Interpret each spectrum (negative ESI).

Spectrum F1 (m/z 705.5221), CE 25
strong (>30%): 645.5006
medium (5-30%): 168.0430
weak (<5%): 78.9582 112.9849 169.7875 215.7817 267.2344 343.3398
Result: [M+HCOO]- of SM 31:1;O2, C36H73N2O6P (rule-based lipid annotation). Eluted at 7.1 min.
Peak formulas, by exact mass: 645.5006 C35H70N2O6P- (loss of C2H4O2); 168.0430 C4H11NO4P-

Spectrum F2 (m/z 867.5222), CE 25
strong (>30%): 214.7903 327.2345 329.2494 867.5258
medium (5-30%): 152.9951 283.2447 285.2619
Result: Level 3: PG 22:5_22:6 | C50H77O10P | [M-H]-. Eluted at 7.1 min.
Peak formulas, by exact mass: 867.5258 C50H76O10P- precursor; 329.2494 C22H33O2-; 327.2345 C22H31O2-; 283.2447 C21H31-

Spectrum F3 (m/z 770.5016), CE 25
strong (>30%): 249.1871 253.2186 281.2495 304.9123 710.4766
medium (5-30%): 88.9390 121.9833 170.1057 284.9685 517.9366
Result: PC 16:1_16:3, C40H72NO8P, [M+HCOO]-; phosphatidylcholine by its class-specific fragments. Eluted at 7.0 min.
Peak formulas, by exact mass: 281.2495 C18H33O2-; 253.2186 C16H29O2-; 249.1871 C16H25O2-

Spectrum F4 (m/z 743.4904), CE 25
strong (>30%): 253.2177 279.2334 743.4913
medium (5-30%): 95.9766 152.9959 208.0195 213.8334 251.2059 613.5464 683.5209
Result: Level 3: PG 16:1_18:2 | C40H73O10P | [M-H]-. Eluted at 7.1 min.
Peak formulas, by exact mass: 743.4913 C40H72O10P- precursor; 279.2334 C18H31O2-; 253.2177 C16H29O2-; 152.9959 C3H6O5P-

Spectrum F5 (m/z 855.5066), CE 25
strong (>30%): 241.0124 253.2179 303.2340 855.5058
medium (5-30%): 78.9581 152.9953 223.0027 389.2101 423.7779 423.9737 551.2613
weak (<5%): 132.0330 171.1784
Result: Lipid: PI 16:1_20:4 (C45H77O13P, [M-H]-). Eluted at 7.0 min.
Peak formulas, by exact mass: 855.5058 C45H76O13P- precursor; 389.2101 C19H34O6P-; 303.2340 C20H31O2-; 253.2179 C16H29O2-; 241.0124 C6H10O8P-; 223.0027 C6H8O7P-

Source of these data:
Sample origin: Homo sapiens
Instrument: ABI Sciex 6600 TripleTOF
Preparation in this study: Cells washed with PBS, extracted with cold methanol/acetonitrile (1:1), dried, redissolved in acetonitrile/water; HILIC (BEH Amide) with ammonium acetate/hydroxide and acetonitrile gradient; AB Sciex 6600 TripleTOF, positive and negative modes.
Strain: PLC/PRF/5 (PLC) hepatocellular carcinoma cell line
Material: Cultured cells
Genotype: circLARP2 knockout
Run details: chromatography: HILIC; ACQUITY UPLC BEH Amide (100 x 2.1mm,1.7um)
Study: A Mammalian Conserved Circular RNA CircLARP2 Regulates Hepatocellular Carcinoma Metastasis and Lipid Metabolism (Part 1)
